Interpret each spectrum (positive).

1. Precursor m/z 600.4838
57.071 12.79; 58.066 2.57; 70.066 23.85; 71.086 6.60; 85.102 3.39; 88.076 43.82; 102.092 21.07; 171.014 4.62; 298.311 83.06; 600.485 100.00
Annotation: Best formula C34H65NO7 as [M+H]+; not identified further. RT 3.6 min.
Annotated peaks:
  57.071 = C4H9+
  70.066 = C4H8N+
  71.086 = C5H11+
  85.102 = C6H13+
  88.076 = C4H10NO+
  102.092 = C5H12NO+
  298.311 = C19H40NO+
  600.485 = C34H66NO7+ precursor

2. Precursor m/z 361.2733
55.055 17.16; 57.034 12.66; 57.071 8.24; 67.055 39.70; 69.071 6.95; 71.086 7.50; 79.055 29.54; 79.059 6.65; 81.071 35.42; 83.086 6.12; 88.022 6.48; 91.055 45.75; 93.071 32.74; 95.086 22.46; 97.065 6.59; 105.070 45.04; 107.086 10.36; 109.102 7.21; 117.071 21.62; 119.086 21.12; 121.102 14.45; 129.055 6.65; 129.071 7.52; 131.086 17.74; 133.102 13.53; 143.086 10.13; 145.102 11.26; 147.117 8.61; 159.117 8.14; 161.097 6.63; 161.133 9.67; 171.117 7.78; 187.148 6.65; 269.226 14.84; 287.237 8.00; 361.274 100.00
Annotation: Composition C23H37O3+; not identified further. (p = 1.00). RT 4.8 min.
Annotated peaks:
  55.055 = C4H7+
  57.034 = C3H5O+
  57.071 = C4H9+
  67.055 = C5H7+
  69.071 = C5H9+
  71.086 = C5H11+
  79.055 = C6H7+
  81.071 = C6H9+
  83.086 = C6H11+
  91.055 = C7H7+
  93.071 = C7H9+
  95.086 = C7H11+
  97.065 = C6H9O+
  105.070 = C8H9+
  107.086 = C8H11+
  109.102 = C8H13+
  117.071 = C9H9+
  119.086 = C9H11+
  121.102 = C9H13+
  129.055 = C6H9O3+
  129.071 = C10H9+
  131.086 = C10H11+
  133.102 = C10H13+
  143.086 = C11H11+
  145.102 = C11H13+
  147.117 = C11H15+
  159.117 = C12H15+
  161.097 = C11H13O+
  161.133 = C12H17+
  171.117 = C13H15+
  187.148 = C14H19+
  361.274 = C23H37O3+ precursor

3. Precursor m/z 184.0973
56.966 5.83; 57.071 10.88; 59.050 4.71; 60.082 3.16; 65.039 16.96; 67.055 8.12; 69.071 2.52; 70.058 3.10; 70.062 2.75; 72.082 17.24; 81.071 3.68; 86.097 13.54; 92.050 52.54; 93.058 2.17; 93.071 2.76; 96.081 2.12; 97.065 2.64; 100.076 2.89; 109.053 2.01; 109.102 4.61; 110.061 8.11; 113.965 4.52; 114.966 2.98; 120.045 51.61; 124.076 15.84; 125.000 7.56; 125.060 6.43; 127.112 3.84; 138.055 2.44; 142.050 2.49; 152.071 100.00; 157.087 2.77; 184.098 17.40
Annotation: Composition C9H14NO3+; not identified further. May be an in-source fragment. (p = 0.95). RT 2.4 min.
Annotated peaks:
  57.071 = C4H9+
  59.050 = C3H7O+
  65.039 = C5H5+
  67.055 = C5H7+
  72.082 = C4H10N+
  86.097 = C5H12N+
  92.050 = C6H6N+
  109.102 = C8H13+
  110.061 = C6H8NO+
  120.045 = C7H6NO+
  124.076 = C7H10NO+
  125.060 = C7H9O2+
  152.071 = C8H10NO2+
  184.098 = C9H14NO3+ precursor

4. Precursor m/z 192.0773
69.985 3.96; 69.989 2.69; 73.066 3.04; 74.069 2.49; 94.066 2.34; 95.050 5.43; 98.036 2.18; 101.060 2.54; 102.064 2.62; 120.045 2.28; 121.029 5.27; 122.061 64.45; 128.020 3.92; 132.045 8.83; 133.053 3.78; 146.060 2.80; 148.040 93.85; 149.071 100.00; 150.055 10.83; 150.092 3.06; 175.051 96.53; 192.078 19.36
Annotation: Ion formula probably C9H10N3O2+. (p = 0.77). RT 2.5 min.
Annotated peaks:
  95.050 = C6H7O+
  121.029 = C7H5O2+
  122.061 = C7H8NO+
  132.045 = C8H6NO+
  148.040 = C8H6NO2+
  149.071 = C8H9N2O+
  150.055 = C8H8NO2+
  175.051 = C9H7N2O2+
  192.078 = C9H10N3O2+ precursor
Chance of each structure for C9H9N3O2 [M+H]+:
  4-amino-5-(4-hydroxyphenyl)-1,5-dihydroimidazol-2-one, NC1=NC(=O)NC1c1ccc(O)cc1: 0.39
  not listed: 0.61

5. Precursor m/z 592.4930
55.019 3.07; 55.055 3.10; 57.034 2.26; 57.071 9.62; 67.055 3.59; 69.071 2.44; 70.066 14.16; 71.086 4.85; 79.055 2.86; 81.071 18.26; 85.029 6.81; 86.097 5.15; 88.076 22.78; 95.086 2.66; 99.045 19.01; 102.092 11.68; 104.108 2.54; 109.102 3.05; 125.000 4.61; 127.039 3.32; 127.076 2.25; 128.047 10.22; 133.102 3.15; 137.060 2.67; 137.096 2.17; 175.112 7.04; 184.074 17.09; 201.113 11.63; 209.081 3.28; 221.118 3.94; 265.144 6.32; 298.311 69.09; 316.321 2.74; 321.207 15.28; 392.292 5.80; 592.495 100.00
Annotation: C36H66NO5+ fits the precursor and fragments; [M+H]+ of C36H65NO5. Structure not assigned. RT 3.2 min.
Annotated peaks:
  55.019 = C3H3O+
  55.055 = C4H7+
  57.071 = C4H9+
  67.055 = C5H7+
  70.066 = C4H8N+
  71.086 = C5H11+
  79.055 = C6H7+
  81.071 = C6H9+
  85.029 = C4H5O2+
  86.097 = C5H12N+
  88.076 = C4H10NO+
  99.045 = C5H7O2+
  102.092 = C5H12NO+
  109.102 = C8H13+
  127.039 = C6H7O3+
  133.102 = C10H13+
  175.112 = C12H15O+
  184.074 = C9H12O4+•
  201.113 = C10H17O4+
  209.081 = C11H13O4+
  221.118 = C13H17O3+
  265.144 = C15H21O4+
  298.311 = C19H40NO+
  321.207 = C19H29O4+
  592.495 = C36H66NO5+ precursor

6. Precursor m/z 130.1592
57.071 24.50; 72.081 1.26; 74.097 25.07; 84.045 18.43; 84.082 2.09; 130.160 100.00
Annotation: Composition C8H20N+; not identified further. Likely class: Organonitrogen compounds. (p = 1.00). RT 5.1 min.
Annotated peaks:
  57.071 = C4H9+
  72.081 = C4H10N+
  74.097 = C4H12N+
  130.160 = C8H20N+ precursor

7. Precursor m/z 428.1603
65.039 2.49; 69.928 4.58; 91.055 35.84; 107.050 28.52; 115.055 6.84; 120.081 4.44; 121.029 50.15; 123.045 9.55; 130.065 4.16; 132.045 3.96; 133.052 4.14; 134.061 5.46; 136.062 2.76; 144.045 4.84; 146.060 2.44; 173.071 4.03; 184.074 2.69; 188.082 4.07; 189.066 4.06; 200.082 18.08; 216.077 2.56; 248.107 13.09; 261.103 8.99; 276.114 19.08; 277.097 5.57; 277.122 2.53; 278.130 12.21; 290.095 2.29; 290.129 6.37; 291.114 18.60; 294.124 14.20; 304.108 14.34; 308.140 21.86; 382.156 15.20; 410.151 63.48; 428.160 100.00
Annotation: Likely formula C25H21N3O4 ([M+H]+, ion C25H22N3O4+). (p = 0.93). RT 2.6 min.
Annotated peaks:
  91.055 = C7H7+
  107.050 = C7H7O+
  115.055 = C9H7+
  120.081 = C8H10N+
  121.029 = C7H5O2+
  123.045 = C7H7O2+
  130.065 = C9H8N+
  132.045 = C8H6NO+
  134.061 = C8H8NO+
  136.062 = C4H10NO4+
  144.045 = C9H6NO+
  173.071 = C10H9N2O+
  188.082 = C10H10N3O+
  200.082 = C11H10N3O+
  248.107 = C17H14NO+
  261.103 = C17H13N2O+
  276.114 = C17H14N3O+
  278.130 = C17H16N3O+
  291.114 = C18H15N2O2+
  294.124 = C17H16N3O2+
  382.156 = C24H20N3O2+
  410.151 = C25H20N3O3+
  428.160 = C25H22N3O4+ precursor
Chance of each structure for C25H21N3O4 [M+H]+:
  O=C(Nc1ncc(-c2ccc(O)cc2)nc1Cc1ccccc1)C(O)c1ccc(O)cc1 (in silico): 0.12
  not listed: 0.88

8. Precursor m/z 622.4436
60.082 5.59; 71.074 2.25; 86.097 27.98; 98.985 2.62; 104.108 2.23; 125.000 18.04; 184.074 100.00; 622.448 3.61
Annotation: Fragments are those of a phosphatidylcholine. Mass fits PC 24:0, C32H64NO8P, as [M+H]+. RT 3.3 min.
Annotated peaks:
  60.082 = C3H10N+
  86.097 = C5H12N+
  125.000 = C2H6O4P+
  184.074 = C5H15NO4P+
  622.448 = C32H65NO8P+ precursor

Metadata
Source: Mus musculus
Acquired on: Q Exactive Plus
This injection: health: healthy; material: lung tissue; extract: methanol-water then dichloromethane-methanol; treatment: uninfected control; latitude and longitude as deposited: 35.19 N, 97.44 W; method: C8 reverse phase, positive polarity, ddMS2, Q Exactive Plus
Project: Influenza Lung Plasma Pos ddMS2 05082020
